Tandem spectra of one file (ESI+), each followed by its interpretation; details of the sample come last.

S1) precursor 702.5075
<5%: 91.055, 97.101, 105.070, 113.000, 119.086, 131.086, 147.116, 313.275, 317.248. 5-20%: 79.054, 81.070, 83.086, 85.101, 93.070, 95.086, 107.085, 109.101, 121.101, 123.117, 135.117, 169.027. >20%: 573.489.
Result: Composition C38H73NO8P+; not identified further. Likely class: Glycerophospholipids. Confidence 0.99. Observed at 386 s.
Peaks:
- m/z 79.054 C6H7+
- m/z 81.070 C6H9+
- m/z 83.086 C6H11+
- m/z 85.101 C6H13+
- m/z 93.070 C7H9+
- m/z 95.086 C7H11+
- m/z 107.085 C8H11+
- m/z 109.101 C8H13+
- m/z 121.101 C9H13+
- m/z 123.117 C9H15+
- m/z 135.117 C10H15+
- m/z 169.027 C4H10O5P+
- m/z 573.489 C37H65O4+

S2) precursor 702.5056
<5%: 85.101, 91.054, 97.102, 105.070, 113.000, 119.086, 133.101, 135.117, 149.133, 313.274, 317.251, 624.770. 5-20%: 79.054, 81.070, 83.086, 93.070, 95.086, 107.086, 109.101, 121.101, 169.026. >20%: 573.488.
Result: Composition C38H73NO8P+; not identified further. Likely class: Glycerophospholipids. Confidence 0.99. Observed at 391 s.
Peaks:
- m/z 79.054 C6H7+
- m/z 81.070 C6H9+
- m/z 83.086 C6H11+
- m/z 85.101 C6H13+
- m/z 93.070 C7H9+
- m/z 95.086 C7H11+
- m/z 107.086 C8H11+
- m/z 109.101 C8H13+
- m/z 121.101 C9H13+
- m/z 133.101 C10H13+
- m/z 135.117 C10H15+
- m/z 169.026 C4H10O5P+
- m/z 573.488 C37H65O4+

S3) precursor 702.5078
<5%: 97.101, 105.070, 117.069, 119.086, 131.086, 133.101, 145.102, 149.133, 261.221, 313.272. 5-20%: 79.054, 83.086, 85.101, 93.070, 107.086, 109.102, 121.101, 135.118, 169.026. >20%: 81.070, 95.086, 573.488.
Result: Composition C38H73NO8P+; not identified further. Likely class: Glycerophospholipids. Confidence 0.99. Observed at 393 s.
Peaks:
- m/z 79.054 C6H7+
- m/z 81.070 C6H9+
- m/z 83.086 C6H11+
- m/z 85.101 C6H13+
- m/z 93.070 C7H9+
- m/z 95.086 C7H11+
- m/z 107.086 C8H11+
- m/z 109.102 C8H13+
- m/z 121.101 C9H13+
- m/z 133.101 C10H13+
- m/z 135.118 C10H15+
- m/z 149.133 C11H17+
- m/z 169.026 C4H10O5P+
- m/z 573.488 C37H65O4+

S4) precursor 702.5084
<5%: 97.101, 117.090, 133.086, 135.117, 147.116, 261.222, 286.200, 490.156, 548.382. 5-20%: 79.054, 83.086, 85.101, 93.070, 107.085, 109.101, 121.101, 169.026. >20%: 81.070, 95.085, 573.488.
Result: Composition C38H73NO8P+; not identified further. Likely class: Glycerophospholipids. Confidence 0.99. Observed at 398 s.
Peaks:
- m/z 79.054 C6H7+
- m/z 81.070 C6H9+
- m/z 83.086 C6H11+
- m/z 85.101 C6H13+
- m/z 93.070 C7H9+
- m/z 95.085 C7H11+
- m/z 107.085 C8H11+
- m/z 109.101 C8H13+
- m/z 117.090 C6H13O2+
- m/z 121.101 C9H13+
- m/z 169.026 C4H10O5P+
- m/z 573.488 C37H65O4+

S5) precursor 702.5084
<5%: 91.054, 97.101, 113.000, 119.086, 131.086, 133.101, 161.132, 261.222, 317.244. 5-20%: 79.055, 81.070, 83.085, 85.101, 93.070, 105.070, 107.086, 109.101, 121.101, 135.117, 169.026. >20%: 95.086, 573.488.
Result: Composition C38H73NO8P+; not identified further. Likely class: Glycerophospholipids. Confidence 0.99. Observed at 404 s.
Peaks:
- m/z 79.055 C6H7+
- m/z 81.070 C6H9+
- m/z 83.085 C6H11+
- m/z 85.101 C6H13+
- m/z 93.070 C7H9+
- m/z 95.086 C7H11+
- m/z 97.101 C7H13+
- m/z 105.070 C8H9+
- m/z 107.086 C8H11+
- m/z 109.101 C8H13+
- m/z 121.101 C9H13+
- m/z 135.117 C10H15+
- m/z 169.026 C4H10O5P+
- m/z 573.488 C37H65O4+

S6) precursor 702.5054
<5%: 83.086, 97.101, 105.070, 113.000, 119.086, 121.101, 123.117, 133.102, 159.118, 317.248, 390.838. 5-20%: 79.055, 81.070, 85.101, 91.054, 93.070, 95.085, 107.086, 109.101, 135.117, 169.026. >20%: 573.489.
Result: Composition C38H73NO8P+; not identified further. Likely class: Glycerophospholipids. Confidence 0.99. Observed at 406 s.
Peaks:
- m/z 79.055 C6H7+
- m/z 81.070 C6H9+
- m/z 85.101 C6H13+
- m/z 91.054 C7H7+
- m/z 93.070 C7H9+
- m/z 95.085 C7H11+
- m/z 107.086 C8H11+
- m/z 109.101 C8H13+
- m/z 121.101 C9H13+
- m/z 135.117 C10H15+
- m/z 169.026 C4H10O5P+
- m/z 573.489 C37H65O4+

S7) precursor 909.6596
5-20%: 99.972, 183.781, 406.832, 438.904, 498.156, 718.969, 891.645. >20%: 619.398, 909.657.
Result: No confident match or formula. Observed at 409 s.

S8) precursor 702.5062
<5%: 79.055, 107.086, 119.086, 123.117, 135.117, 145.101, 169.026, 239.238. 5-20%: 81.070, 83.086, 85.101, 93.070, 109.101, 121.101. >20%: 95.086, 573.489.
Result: Composition C38H73NO8P+; not identified further. Likely class: Glycerophospholipids. Confidence 0.99. Observed at 411 s.
Peaks:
- m/z 81.070 C6H9+
- m/z 83.086 C6H11+
- m/z 85.101 C6H13+
- m/z 93.070 C7H9+
- m/z 95.086 C7H11+
- m/z 109.101 C8H13+
- m/z 121.101 C9H13+
- m/z 573.489 C37H65O4+

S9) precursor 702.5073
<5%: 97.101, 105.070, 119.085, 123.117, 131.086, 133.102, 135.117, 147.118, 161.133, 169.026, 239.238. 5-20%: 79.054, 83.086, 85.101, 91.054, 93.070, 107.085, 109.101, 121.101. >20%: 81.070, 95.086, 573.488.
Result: Composition C38H73NO8P+; not identified further. Likely class: Glycerophospholipids. Confidence 0.99. Observed at 417 s.
Peaks:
- m/z 79.054 C6H7+
- m/z 81.070 C6H9+
- m/z 83.086 C6H11+
- m/z 85.101 C6H13+
- m/z 91.054 C7H7+
- m/z 93.070 C7H9+
- m/z 95.086 C7H11+
- m/z 97.101 C7H13+
- m/z 107.085 C8H11+
- m/z 109.101 C8H13+
- m/z 121.101 C9H13+
- m/z 135.117 C10H15+
- m/z 169.026 C4H10O5P+
- m/z 573.488 C37H65O4+

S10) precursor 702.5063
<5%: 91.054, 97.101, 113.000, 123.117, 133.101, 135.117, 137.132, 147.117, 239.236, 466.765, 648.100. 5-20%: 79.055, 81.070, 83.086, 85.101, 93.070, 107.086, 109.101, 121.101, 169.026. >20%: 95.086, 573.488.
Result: Composition C38H73NO8P+; not identified further. Likely class: Glycerophospholipids. Confidence 0.99. Observed at 428 s.
Peaks:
- m/z 79.055 C6H7+
- m/z 81.070 C6H9+
- m/z 83.086 C6H11+
- m/z 85.101 C6H13+
- m/z 91.054 C7H7+
- m/z 93.070 C7H9+
- m/z 95.086 C7H11+
- m/z 107.086 C8H11+
- m/z 109.101 C8H13+
- m/z 113.000 CH6O4P+
- m/z 121.101 C9H13+
- m/z 169.026 C4H10O5P+
- m/z 573.488 C37H65O4+

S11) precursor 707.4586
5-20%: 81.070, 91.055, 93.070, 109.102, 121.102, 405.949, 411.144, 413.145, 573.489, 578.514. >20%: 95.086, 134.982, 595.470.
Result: Ion C38H69NaO8P+, likely [M+Na]+ of C38H69O8P; structure open. Likely class: Glycerophospholipids. Confidence 0.93. Observed at 432 s.
Chance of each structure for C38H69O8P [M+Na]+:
- CCC=CCC=CCC=CCCCCCCCC(=O)OC(COC(=O)CCCCCCCCCCCCCCC)COP(=O)(O)OC, p=30%
- CCC=CCC=CCC=CCCCCCCCC(=O)OCC(COP(=O)(O)OC)OC(=O)CCCCCCCCCCCCCCC (in silico), p=4%
- CCCCC=CCC=CCCCCCCCC(=O)OC(COC(=O)CCCCCCCC=CCCCCCCC)COP(=O)(O)OC, p=3%
- none of these, p=63%
Peaks:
- m/z 81.070 C6H9+
- m/z 91.055 C7H7+
- m/z 93.070 C7H9+
- m/z 95.086 C7H11+
- m/z 109.102 C8H13+
- m/z 121.102 C9H13+
- m/z 134.982 CH5NaO4P+

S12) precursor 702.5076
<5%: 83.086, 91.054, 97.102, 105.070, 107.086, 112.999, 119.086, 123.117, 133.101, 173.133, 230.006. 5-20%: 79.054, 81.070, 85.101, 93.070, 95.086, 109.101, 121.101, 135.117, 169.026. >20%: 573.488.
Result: Composition C38H73NO8P+; not identified further. Likely class: Glycerophospholipids. Confidence 0.99. Observed at 433 s.
Peaks:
- m/z 79.054 C6H7+
- m/z 81.070 C6H9+
- m/z 85.101 C6H13+
- m/z 93.070 C7H9+
- m/z 95.086 C7H11+
- m/z 107.086 C8H11+
- m/z 109.101 C8H13+
- m/z 121.101 C9H13+
- m/z 135.117 C10H15+
- m/z 169.026 C4H10O5P+
- m/z 573.488 C37H65O4+

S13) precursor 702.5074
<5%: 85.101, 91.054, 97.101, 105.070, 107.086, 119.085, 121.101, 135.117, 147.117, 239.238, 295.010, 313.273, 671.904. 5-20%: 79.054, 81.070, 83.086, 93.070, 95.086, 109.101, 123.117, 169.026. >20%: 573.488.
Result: Composition C38H73NO8P+; not identified further. Likely class: Glycerophospholipids. Confidence 0.99. Observed at 438 s.
Peaks:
- m/z 79.054 C6H7+
- m/z 81.070 C6H9+
- m/z 83.086 C6H11+
- m/z 85.101 C6H13+
- m/z 93.070 C7H9+
- m/z 95.086 C7H11+
- m/z 107.086 C8H11+
- m/z 109.101 C8H13+
- m/z 123.117 C9H15+
- m/z 169.026 C4H10O5P+
- m/z 573.488 C37H65O4+

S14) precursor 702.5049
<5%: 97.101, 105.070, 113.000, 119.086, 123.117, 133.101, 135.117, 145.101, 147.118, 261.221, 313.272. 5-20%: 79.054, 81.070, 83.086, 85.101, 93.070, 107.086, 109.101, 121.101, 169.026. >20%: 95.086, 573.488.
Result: Composition C38H73NO8P+; not identified further. Likely class: Glycerophospholipids. Confidence 0.99. Observed at 440 s.
Peaks:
- m/z 79.054 C6H7+
- m/z 81.070 C6H9+
- m/z 83.086 C6H11+
- m/z 85.101 C6H13+
- m/z 93.070 C7H9+
- m/z 95.086 C7H11+
- m/z 107.086 C8H11+
- m/z 109.101 C8H13+
- m/z 121.101 C9H13+
- m/z 135.117 C10H15+
- m/z 169.026 C4H10O5P+
- m/z 573.488 C37H65O4+

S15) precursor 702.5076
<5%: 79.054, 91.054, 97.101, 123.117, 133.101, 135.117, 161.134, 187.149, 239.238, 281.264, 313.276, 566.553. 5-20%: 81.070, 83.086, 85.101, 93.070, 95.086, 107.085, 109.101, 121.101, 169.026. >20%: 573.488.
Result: Composition C38H73NO8P+; not identified further. Likely class: Glycerophospholipids. Confidence 0.99. Observed at 445 s.
Peaks:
- m/z 81.070 C6H9+
- m/z 83.086 C6H11+
- m/z 85.101 C6H13+
- m/z 93.070 C7H9+
- m/z 95.086 C7H11+
- m/z 107.085 C8H11+
- m/z 109.101 C8H13+
- m/z 121.101 C9H13+
- m/z 169.026 C4H10O5P+
- m/z 573.488 C37H65O4+

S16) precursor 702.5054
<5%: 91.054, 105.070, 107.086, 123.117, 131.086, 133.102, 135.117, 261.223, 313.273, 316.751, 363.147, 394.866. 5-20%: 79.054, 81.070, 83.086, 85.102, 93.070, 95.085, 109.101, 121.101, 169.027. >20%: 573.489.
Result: Composition C38H73NO8P+; not identified further. Likely class: Glycerophospholipids. Confidence 0.99. Observed at 446 s.
Peaks:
- m/z 79.054 C6H7+
- m/z 81.070 C6H9+
- m/z 83.086 C6H11+
- m/z 85.102 C6H13+
- m/z 93.070 C7H9+
- m/z 95.085 C7H11+
- m/z 109.101 C8H13+
- m/z 121.101 C9H13+
- m/z 123.117 C9H15+
- m/z 169.027 C4H10O5P+
- m/z 573.489 C37H65O4+

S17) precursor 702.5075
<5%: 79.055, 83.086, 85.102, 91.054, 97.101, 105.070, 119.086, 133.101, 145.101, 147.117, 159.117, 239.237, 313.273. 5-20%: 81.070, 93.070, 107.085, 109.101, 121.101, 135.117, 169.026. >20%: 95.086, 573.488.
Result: Composition C38H73NO8P+; not identified further. Likely class: Glycerophospholipids. Confidence 0.99. Observed at 450 s.
Peaks:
- m/z 81.070 C6H9+
- m/z 83.086 C6H11+
- m/z 93.070 C7H9+
- m/z 95.086 C7H11+
- m/z 107.085 C8H11+
- m/z 109.101 C8H13+
- m/z 121.101 C9H13+
- m/z 135.117 C10H15+
- m/z 169.026 C4H10O5P+
- m/z 573.488 C37H65O4+

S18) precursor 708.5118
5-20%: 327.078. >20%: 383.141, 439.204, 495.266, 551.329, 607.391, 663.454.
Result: Unassigned. Observed at 454 s.

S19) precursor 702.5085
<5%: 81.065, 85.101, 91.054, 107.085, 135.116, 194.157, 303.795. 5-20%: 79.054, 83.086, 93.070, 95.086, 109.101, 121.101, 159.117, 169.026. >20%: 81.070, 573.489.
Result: Composition C38H73NO8P+; not identified further. Likely class: Glycerophospholipids. Confidence 0.99. Observed at 455 s.
Peaks:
- m/z 79.054 C6H7+
- m/z 81.070 C6H9+
- m/z 83.086 C6H11+
- m/z 93.070 C7H9+
- m/z 95.086 C7H11+
- m/z 107.085 C8H11+
- m/z 109.101 C8H13+
- m/z 121.101 C9H13+
- m/z 159.117 C12H15+
- m/z 169.026 C4H10O5P+
- m/z 573.489 C37H65O4+

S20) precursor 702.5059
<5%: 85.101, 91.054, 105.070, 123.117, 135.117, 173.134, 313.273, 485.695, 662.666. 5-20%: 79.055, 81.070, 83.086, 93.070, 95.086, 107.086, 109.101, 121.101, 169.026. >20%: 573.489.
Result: Composition C38H73NO8P+; not identified further. Likely class: Glycerophospholipids. Confidence 0.99. Observed at 458 s.
Peaks:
- m/z 79.055 C6H7+
- m/z 81.070 C6H9+
- m/z 83.086 C6H11+
- m/z 93.070 C7H9+
- m/z 95.086 C7H11+
- m/z 107.086 C8H11+
- m/z 109.101 C8H13+
- m/z 121.101 C9H13+
- m/z 169.026 C4H10O5P+
- m/z 573.489 C37H65O4+

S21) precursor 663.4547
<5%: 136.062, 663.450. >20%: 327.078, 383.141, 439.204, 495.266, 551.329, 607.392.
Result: Composition C42H64O4P+; not identified further. Likely class: Organic phosphoric acids and derivatives. Confidence 0.99. Observed at 460 s.
Peaks:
- m/z 327.078 C18H16O4P+
- m/z 383.141 C22H24O4P+
- m/z 439.204 C26H32O4P+
- m/z 495.266 C30H40O4P+
- m/z 551.329 C34H48O4P+
- m/z 607.392 C38H56O4P+
- m/z 663.450 precursor

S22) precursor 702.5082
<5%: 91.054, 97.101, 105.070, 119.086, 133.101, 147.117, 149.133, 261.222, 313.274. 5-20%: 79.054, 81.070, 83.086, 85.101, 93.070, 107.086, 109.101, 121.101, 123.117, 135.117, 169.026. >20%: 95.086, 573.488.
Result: Composition C38H73NO8P+; not identified further. Likely class: Glycerophospholipids. Confidence 0.99. Observed at 461 s.
Peaks:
- m/z 79.054 C6H7+
- m/z 81.070 C6H9+
- m/z 83.086 C6H11+
- m/z 85.101 C6H13+
- m/z 91.054 C7H7+
- m/z 93.070 C7H9+
- m/z 95.086 C7H11+
- m/z 97.101 C7H13+
- m/z 105.070 C8H9+
- m/z 107.086 C8H11+
- m/z 109.101 C8H13+
- m/z 119.086 C9H11+
- m/z 121.101 C9H13+
- m/z 123.117 C9H15+
- m/z 133.101 C10H13+
- m/z 135.117 C10H15+
- m/z 169.026 C4H10O5P+
- m/z 313.274 C19H37O3+
- m/z 573.488 C37H65O4+

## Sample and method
The study covers: Pseudomonas, Bacillus, Melon
Instrument: Q Exactive
Study design: Melon plants were inoculated with Pseudomonas strains (1606, 3610, or both) or Bacbacillus FZB42 and compared with uninoculated controls. Metabolites were profiled in roots, stems, leaves and soil to see how bacterization alters the metabolome.
Run details: treatment: Pseudomonas 1606 and 3610 together; material: soil
Data set: bacterized plants
Accession: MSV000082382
